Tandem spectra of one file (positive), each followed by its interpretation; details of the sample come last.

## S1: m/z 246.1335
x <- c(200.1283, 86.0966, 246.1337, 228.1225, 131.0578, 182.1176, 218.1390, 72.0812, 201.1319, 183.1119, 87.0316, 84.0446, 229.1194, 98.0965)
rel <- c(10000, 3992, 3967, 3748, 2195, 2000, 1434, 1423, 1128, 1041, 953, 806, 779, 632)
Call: The ion is C11H20NO5+. Class: Carboxylic acids and derivatives. Eluted at 24 s.
Annotated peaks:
72.0812 C4H10N+ loss of C7H10O5
84.0446 C4H6NO+ loss of C7H14O4
86.0966 C5H12N+ loss of C6H8O5
98.0965 C6H12N+ loss of C5H8O5
182.1176 C10H16NO2+ loss of CH2O2 + H2O
200.1283 C10H18NO3+ loss of CH2O2
218.1390 C10H20NO4+ loss of CO
228.1225 C11H18NO4+ loss of H2O
246.1337 precursor

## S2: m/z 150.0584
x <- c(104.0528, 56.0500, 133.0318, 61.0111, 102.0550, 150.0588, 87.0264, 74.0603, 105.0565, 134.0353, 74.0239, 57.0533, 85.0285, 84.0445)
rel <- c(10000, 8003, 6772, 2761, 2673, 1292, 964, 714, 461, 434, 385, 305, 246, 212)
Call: C5H11NO2S, seen as [M+H]+. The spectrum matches Methionine, CSCCC(N)C(=O)O (MSI level 2). Stereochemistry is not determined. (Organic acids and derivatives / Carboxylic acids and derivatives). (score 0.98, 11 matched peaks). Eluted at 22 s.
Annotated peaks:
56.0500 C3H6N+ loss of C2H6O2S
61.0111 C2H5S+ loss of C3H7NO2
74.0239 C2H4NO2+ loss of C3H8S
74.0603 C3H8NO+ loss of C2H4OS
84.0445 C4H6NO+ loss of CH6OS
85.0285 C4H5O2+ loss of CH7NS
87.0264 C4H7S+ loss of CH5NO2
102.0550 C4H8NO2+ loss of CH4S
104.0528 C4H10NS+ loss of CH2O2
133.0318 C5H9O2S+ loss of NH3
150.0588 precursor

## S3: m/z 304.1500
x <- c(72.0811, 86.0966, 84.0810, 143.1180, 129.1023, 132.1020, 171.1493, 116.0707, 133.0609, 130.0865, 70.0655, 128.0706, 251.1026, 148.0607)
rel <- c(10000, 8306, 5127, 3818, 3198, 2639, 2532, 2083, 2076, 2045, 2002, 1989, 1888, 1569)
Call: Likely formula C12H21N3O6 ([M+H]+, ion C12H22N3O6+). Eluted at 23 s.
Annotated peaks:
70.0655 C4H8N+
72.0811 C4H10N+
84.0810 C5H10N+
86.0966 C5H12N+
116.0707 C5H10NO2+ loss of C7H12N2O4
128.0706 C6H10NO2+ loss of C6H12N2O4
129.1023 C6H13N2O+ loss of C6H9NO5
130.0865 C6H12NO2+ loss of C6H10N2O4
132.1020 C6H14NO2+ loss of C6H8N2O4
133.0609 C4H9N2O3+ loss of C8H13NO3
143.1180 C7H15N2O+ loss of C5H7NO5
148.0607 C5H10NO4+ loss of C7H12N2O2
171.1493 C9H19N2O+ loss of C3H3NO5
251.1026 C12H15N2O4+ loss of 2 H2O + NH3

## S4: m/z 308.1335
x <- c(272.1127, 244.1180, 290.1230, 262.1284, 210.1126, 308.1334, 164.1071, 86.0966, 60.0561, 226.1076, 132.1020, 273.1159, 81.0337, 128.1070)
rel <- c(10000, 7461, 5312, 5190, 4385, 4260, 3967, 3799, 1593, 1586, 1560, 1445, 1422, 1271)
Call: Likely formula C12H21NO8 ([M+H]+, ion C12H22NO8+). Class: Carboxylic acids and derivatives. Eluted at 24 s.
Annotated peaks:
81.0337 C5H5O+
86.0966 C5H12N+
128.1070 C7H14NO+ loss of C5H8O7
132.1020 C6H14NO2+ loss of C6H8O6
164.1071 C10H14NO+ loss of C2H8O7
210.1126 C11H16NO3+ loss of CH6O5
226.1076 C11H16NO4+ loss of CH6O4
244.1180 C11H18NO5+ loss of CH2O2 + H2O
262.1284 C11H20NO6+ loss of CH2O2
272.1127 C12H18NO6+ loss of 2 H2O
290.1230 C12H20NO7+ loss of H2O
308.1334 precursor
Chance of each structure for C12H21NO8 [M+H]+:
CC(C)CC(NC(=O)C1OC(O)C(O)C(O)C1O)C(=O)O (in silico) (10%)
not listed (90%)

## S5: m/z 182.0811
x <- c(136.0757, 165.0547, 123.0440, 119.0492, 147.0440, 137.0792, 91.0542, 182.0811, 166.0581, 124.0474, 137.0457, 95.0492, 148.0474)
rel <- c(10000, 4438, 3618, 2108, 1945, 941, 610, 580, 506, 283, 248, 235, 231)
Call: C9H11NO3, seen as [M+H]+. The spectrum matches Tyrosine, NC(Cc1ccc(O)cc1)C(=O)O (MSI level 2). A positional isomer or stereoisomer could give the same spectrum. (Carboxylic acids and derivatives). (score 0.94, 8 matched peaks). Eluted at 21 s.
Annotated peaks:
91.0542 C7H7+ loss of C2H5NO3
95.0492 C6H7O+ loss of C3H5NO2
119.0492 C8H7O+ loss of CH5NO2
123.0440 C7H7O2+ loss of C2H5NO
136.0757 C8H10NO+ loss of CH2O2
147.0440 C9H7O2+ loss of H2O + NH3
165.0547 C9H9O3+ loss of NH3
182.0811 precursor

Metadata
Source: Mus musculus
Instrument: Q Exactive
Method: C18 UHPLC, Q Exactive, positive mode
Material: feces
Strain: C57BL/6N
Title: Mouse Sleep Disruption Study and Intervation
